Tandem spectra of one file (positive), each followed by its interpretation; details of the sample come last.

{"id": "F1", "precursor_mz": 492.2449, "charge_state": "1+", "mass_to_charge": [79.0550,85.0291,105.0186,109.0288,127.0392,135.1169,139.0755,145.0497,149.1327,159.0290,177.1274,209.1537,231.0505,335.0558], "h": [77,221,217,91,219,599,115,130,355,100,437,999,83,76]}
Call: C22H38NO11+; most likely C22H34O11 as [M+NH4]+. No structure assigned. Confidence 0.98. tR 366 s.
Assigned peaks: 79.0550 C6H7+ | 85.0291 C4H5O2+ | 105.0186 C3H5O4+ | 109.0288 C6H5O2+ | 127.0392 C6H7O3+ | 135.1169 C10H15+ | 139.0755 C8H11O2+ | 145.0497 C6H9O4+ | 149.1327 C11H17+ | 159.0290 C6H7O5+ | 177.1274 C12H17O+ | 209.1537 C13H21O2+ | 231.0505 C9H11O7+
Ranked candidates for C22H34O11 [M+NH4]+: CCC=CCC1C(CC(=O)OC)CCC1OC1OC(COC(=O)CC(=O)O)C(O)C(O)C1O (in silico) 0.15 | not listed 0.85

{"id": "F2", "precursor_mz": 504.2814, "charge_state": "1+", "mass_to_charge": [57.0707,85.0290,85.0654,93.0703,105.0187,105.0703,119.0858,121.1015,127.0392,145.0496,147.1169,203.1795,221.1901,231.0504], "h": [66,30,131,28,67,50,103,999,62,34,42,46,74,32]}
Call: C24H42NO10+; most likely C24H38O10 as [M+NH4]+. No structure assigned. Confidence 0.95. tR 394 s.
Assigned peaks: 57.0707 C4H9+ | 85.0654 C5H9O+ | 105.0187 C3H5O4+ | 105.0703 C8H9+ | 119.0858 C9H11+ | 121.1015 C9H13+ | 127.0392 C6H7O3+ | 147.1169 C11H15+ | 203.1795 C15H23+ | 221.1901 C15H25O+

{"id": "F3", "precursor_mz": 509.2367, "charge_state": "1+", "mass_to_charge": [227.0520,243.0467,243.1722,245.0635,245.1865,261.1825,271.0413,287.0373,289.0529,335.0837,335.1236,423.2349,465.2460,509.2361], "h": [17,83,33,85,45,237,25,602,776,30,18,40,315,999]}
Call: C24H38NaO10+; most likely C24H38O10 as [M+Na]+. No structure assigned. Confidence 0.95. tR 394 s.
Assigned peaks: 243.0467 C8H12NaO7+ | 243.1722 C15H24NaO+ | 245.0635 C8H14NaO7+ | 261.1825 C15H26NaO2+ | 287.0373 C9H12NaO9+ | 289.0529 C9H14NaO9+ | 423.2349 C21H36NaO7+ (C3H2O3 lost) | 465.2460 C23H38NaO8+ (CO2 lost) | 509.2361 precursor

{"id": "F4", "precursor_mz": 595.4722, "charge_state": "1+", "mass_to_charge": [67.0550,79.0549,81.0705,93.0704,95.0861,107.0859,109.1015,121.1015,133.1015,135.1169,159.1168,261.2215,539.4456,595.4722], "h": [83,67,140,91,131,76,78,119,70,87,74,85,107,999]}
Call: Ion formula C39H63O4+; adduct and structure open. Confidence 1.00. tR 456 s.
Assigned peaks: 67.0550 C5H7+ | 79.0549 C6H7+ | 81.0705 C6H9+ | 93.0704 C7H9+ | 95.0861 C7H11+ | 107.0859 C8H11+ | 109.1015 C8H13+ | 121.1015 C9H13+ | 133.1015 C10H13+ | 135.1169 C10H15+ | 159.1168 C12H15+ | 261.2215 C18H29O+ | 539.4456 C36H59O3+ (C3H4O lost) | 595.4722 precursor

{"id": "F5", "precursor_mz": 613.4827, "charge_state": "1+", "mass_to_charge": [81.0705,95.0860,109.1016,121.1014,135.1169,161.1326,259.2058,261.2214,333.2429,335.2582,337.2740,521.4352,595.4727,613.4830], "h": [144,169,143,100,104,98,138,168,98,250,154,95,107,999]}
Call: Ion formula C39H65O5+; adduct and structure open. Confidence 1.00. tR 458 s.
Assigned peaks: 81.0705 C6H9+ | 95.0860 C7H11+ | 109.1016 C8H13+ | 121.1014 C9H13+ | 135.1169 C10H15+ | 161.1326 C12H17+ | 259.2058 C18H27O+ | 261.2214 C18H29O+ | 333.2429 C21H33O3+ | 335.2582 C21H35O3+ | 337.2740 C21H37O3+ | 521.4352 C36H57O2+ (C3H8O3 lost) | 595.4727 C39H63O4+ (H2O lost) | 613.4830 precursor

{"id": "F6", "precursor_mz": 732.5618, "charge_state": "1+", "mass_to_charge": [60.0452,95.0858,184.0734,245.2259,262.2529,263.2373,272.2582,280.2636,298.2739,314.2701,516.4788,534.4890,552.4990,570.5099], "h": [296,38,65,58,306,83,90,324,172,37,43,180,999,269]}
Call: C40H78NO10+; most likely C40H77NO10 as [M+H]+. No structure assigned. Confidence 0.99. tR 461 s.
Assigned peaks: 60.0452 C2H6NO+ | 245.2259 C18H29+ | 262.2529 C18H32N+ | 263.2373 C18H31O+ | 272.2582 C16H34NO2+ | 280.2636 C18H34NO+ | 298.2739 C18H36NO2+ | 534.4890 C34H64NO3+ | 552.4990 C34H66NO4+ | 570.5099 C34H68NO5+

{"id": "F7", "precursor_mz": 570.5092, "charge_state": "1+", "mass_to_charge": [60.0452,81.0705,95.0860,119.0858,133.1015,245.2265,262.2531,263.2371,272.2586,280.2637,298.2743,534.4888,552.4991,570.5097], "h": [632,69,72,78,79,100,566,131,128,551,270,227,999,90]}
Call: Ion formula C34H68NO5+; adduct and structure open. Confidence 1.00. tR 469 s.
Assigned peaks: 60.0452 C2H6NO+ | 81.0705 C6H9+ | 95.0860 C7H11+ | 119.0858 C9H11+ | 133.1015 C10H13+ | 245.2265 C18H29+ | 262.2531 C18H32N+ | 263.2371 C18H31O+ | 272.2586 C16H34NO2+ | 280.2637 C18H34NO+ | 298.2743 C18H36NO2+ | 534.4888 C34H64NO3+ (2 H2O lost) | 552.4991 C34H66NO4+ (H2O lost) | 570.5097 precursor

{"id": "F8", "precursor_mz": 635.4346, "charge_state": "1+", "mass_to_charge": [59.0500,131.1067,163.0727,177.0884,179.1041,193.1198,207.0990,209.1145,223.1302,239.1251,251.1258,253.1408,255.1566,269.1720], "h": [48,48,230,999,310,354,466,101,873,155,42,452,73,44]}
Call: Unknown. tR 487 s.

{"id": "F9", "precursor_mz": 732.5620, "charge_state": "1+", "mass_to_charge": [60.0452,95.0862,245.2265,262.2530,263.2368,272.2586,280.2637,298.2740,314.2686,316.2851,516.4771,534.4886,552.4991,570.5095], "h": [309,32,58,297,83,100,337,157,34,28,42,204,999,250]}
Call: C40H78NO10+; most likely C40H77NO10 as [M+H]+. No structure assigned. Confidence 0.99. tR 492 s.
Assigned peaks: 60.0452 C2H6NO+ | 245.2265 C18H29+ | 262.2530 C18H32N+ | 263.2368 C18H31O+ | 272.2586 C16H34NO2+ | 280.2637 C18H34NO+ | 298.2740 C18H36NO2+ | 534.4886 C34H64NO3+ | 552.4991 C34H66NO4+ | 570.5095 C34H68NO5+

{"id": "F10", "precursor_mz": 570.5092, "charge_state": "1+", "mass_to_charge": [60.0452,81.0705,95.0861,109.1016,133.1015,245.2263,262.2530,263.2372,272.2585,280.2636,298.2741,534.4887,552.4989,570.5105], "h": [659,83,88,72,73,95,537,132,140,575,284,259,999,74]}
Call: Ion formula C34H68NO5+; adduct and structure open. Confidence 1.00. tR 493 s.
Assigned peaks: 60.0452 C2H6NO+ | 81.0705 C6H9+ | 95.0861 C7H11+ | 109.1016 C8H13+ | 133.1015 C10H13+ | 245.2263 C18H29+ | 262.2530 C18H32N+ | 263.2372 C18H31O+ | 272.2585 C16H34NO2+ | 280.2636 C18H34NO+ | 298.2741 C18H36NO2+ | 534.4887 C34H64NO3+ (2 H2O lost) | 552.4989 C34H66NO4+ (H2O lost) | 570.5105 precursor

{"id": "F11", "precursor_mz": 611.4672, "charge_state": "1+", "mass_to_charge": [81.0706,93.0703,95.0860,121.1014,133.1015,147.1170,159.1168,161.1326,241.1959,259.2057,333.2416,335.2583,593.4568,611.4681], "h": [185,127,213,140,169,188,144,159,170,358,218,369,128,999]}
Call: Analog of DG 36:6; mass difference -2.0157, -H2. That gives C39H62O5 ([M+H]+). Probably two fewer hydrogens (one more ring or double bond); the site is not known. The scaffold is a hypothesis. tR 497 s.
Assigned peaks: 81.0706 C6H9+ | 93.0703 C7H9+ | 95.0860 C7H11+ | 121.1014 C9H13+ | 133.1015 C10H13+ | 147.1170 C11H15+ | 159.1168 C12H15+ | 161.1326 C12H17+ | 259.2057 C18H27O+ | 333.2416 C21H33O3+ | 335.2583 C21H35O3+ | 611.4681 precursor

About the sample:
Sample origin: Chrysanthemum
Mass spectrometer: Orbitrap Fusion
Setting: botanical garden, adult live plants
Material: stem
Dataset: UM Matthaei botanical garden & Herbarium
Keywords: Plant peptides
